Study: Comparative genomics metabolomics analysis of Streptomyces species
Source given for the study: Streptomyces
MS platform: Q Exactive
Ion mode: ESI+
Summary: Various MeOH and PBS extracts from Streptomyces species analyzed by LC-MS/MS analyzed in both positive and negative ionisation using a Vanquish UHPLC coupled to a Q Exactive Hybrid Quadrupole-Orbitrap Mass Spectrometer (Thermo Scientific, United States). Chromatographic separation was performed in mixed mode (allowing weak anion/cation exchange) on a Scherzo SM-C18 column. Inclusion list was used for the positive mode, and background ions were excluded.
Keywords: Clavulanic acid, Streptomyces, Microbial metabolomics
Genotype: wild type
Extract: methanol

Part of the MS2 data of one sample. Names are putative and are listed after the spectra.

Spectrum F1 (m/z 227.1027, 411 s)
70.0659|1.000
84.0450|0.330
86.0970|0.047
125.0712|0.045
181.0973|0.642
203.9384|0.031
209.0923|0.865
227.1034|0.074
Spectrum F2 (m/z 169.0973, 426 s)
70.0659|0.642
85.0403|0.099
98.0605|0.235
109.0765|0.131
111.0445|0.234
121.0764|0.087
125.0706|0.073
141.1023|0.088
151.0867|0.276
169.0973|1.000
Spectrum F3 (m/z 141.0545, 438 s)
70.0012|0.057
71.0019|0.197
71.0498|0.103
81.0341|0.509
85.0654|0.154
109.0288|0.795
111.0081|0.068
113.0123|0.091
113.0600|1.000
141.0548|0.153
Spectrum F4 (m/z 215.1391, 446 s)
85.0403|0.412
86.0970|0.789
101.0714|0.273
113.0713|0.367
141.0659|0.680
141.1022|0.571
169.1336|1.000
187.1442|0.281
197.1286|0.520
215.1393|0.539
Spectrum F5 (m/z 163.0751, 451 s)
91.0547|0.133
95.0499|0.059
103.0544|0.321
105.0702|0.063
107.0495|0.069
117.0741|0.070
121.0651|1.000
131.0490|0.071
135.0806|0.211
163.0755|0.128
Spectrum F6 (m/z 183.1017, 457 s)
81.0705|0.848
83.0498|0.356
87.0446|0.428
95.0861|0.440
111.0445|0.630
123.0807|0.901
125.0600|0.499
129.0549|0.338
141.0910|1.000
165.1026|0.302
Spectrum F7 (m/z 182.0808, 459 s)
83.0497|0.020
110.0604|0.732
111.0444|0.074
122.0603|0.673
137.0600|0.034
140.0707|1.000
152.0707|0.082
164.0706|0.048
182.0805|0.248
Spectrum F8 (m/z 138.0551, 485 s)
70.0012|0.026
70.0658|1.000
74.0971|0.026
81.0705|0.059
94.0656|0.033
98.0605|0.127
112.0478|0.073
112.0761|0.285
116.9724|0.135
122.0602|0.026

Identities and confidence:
F1 (227.1027): Likely formula C10H14N2O4 ([M+H]+, ion C10H15N2O4+). Likely class: Carboxylic acids and derivatives. (p = 0.97).
Peak formulas, by exact mass: 70.0659 C4H8N+ (loss of C6H7NO4); 84.0450 C4H6NO+ (loss of C6H9NO3); 86.0970 C5H12N+ (loss of C5H3NO4); 125.0712 C6H9N2O+ (loss of C4H6O3); 181.0973 C9H13N2O2+ (loss of CH2O2); 209.0923 C10H13N2O3+ (loss of H2O); 227.1034 precursor
Ranked candidates for C10H14N2O4 [M+H]+: Cyclo(Pro-Glu), O=C(O)CCC1NC(=O)C2CCCN2C1=O 58%; CC(C(=O)O)N1CC(=O)N2CCCC2C1=O 4%; something else 38%
F2 (169.0973): Ion formula C8H13N2O2+; adduct and structure open. May be an in-source fragment.
Peak formulas, by exact mass: 70.0659 C4H8N+ (loss of C4H5NO2); 85.0403 C3H5N2O+ (loss of C5H8O); 98.0605 C5H8NO+ (loss of C3H5NO); 109.0765 C6H9N2+ (loss of C2H4O2); 111.0445 C6H7O2+ (loss of C2H6N2); 121.0764 C7H9N2+ (loss of CH4O2); 125.0706 C6H9N2O+ (loss of C2H4O); 141.1023 C7H13N2O+ (loss of CO); 151.0867 C8H11N2O+ (loss of H2O); 169.0973 precursor
F3 (141.0545): Likely formula C7H8O3 ([M+H]+, ion C7H9O3+). (p = 0.77).
Peak formulas, by exact mass: 71.0498 C4H7O+ (loss of C3H2O2); 81.0341 C5H5O+ (loss of C2H4O2); 85.0654 C5H9O+ (loss of C2O2); 109.0288 C6H5O2+ (loss of CH4O); 111.0081 C5H3O3+ (loss of C2H6); 113.0600 C6H9O2+ (loss of CO); 141.0548 precursor
F4 (215.1391): Ion formula C10H19N2O3+; adduct and structure open. May be an in-source fragment. (p = 1.00).
Peak formulas, by exact mass: 85.0403 C3H5N2O+ (loss of C7H14O2); 86.0970 C5H12N+ (loss of C5H7NO3); 101.0714 C4H9N2O+ (loss of C6H10O2); 113.0713 C5H9N2O+ (loss of C5H10O2); 141.0659 C6H9N2O2+ (loss of C4H10O); 141.1022 C7H13N2O+ (loss of C3H6O2); 169.1336 C9H17N2O+ (loss of CH2O2); 187.1442 C9H19N2O2+ (loss of CO); 197.1286 C10H17N2O2+ (loss of H2O); 215.1393 precursor
F5 (163.0751): Ion formula C10H11O2+; adduct and structure open. (p = 1.00).
Peak formulas, by exact mass: 91.0547 C7H7+ (loss of C3H4O2); 95.0499 C6H7O+ (loss of C4H4O); 103.0544 C8H7+ (loss of C2H4O2); 105.0702 C8H9+ (loss of C2H2O2); 107.0495 C7H7O+ (loss of C3H4O); 121.0651 C8H9O+ (loss of C2H2O); 131.0490 C9H7O+ (loss of CH4O); 135.0806 C9H11O+ (loss of CO); 163.0755 precursor
Ranked candidates for C10H12O3 [M+H-H2O]+: COC(=O)C(O)Cc1ccccc1 18%; something else 82%
F6 (183.1017): Ion formula C10H15O3+; adduct and structure open. (p = 1.00).
Peak formulas, by exact mass: 81.0705 C6H9+ (loss of C4H6O3); 83.0498 C5H7O+ (loss of C5H8O2); 87.0446 C4H7O2+ (loss of C6H8O); 95.0861 C7H11+ (loss of C3H4O3); 111.0445 C6H7O2+ (loss of C4H8O); 123.0807 C8H11O+ (loss of C2H4O2); 125.0600 C7H9O2+ (loss of C3H6O); 129.0549 C6H9O3+ (loss of C4H6); 141.0910 C8H13O2+ (loss of C2H2O)
F7 (182.0808): Likely formula C9H11NO3 ([M+H]+, ion C9H12NO3+).
Peak formulas, by exact mass: 110.0604 C6H8NO+ (loss of C3H4O2); 111.0444 C6H7O2+ (loss of C3H5NO); 122.0603 C7H8NO+ (loss of C2H4O2); 140.0707 C7H10NO2+ (loss of C2H2O); 152.0707 C8H10NO2+ (loss of CH2O); 164.0706 C9H10NO2+ (loss of H2O); 182.0805 precursor
F8 (138.0551): Ion formula C7H8NO2+; adduct and structure open. (p = 0.99)
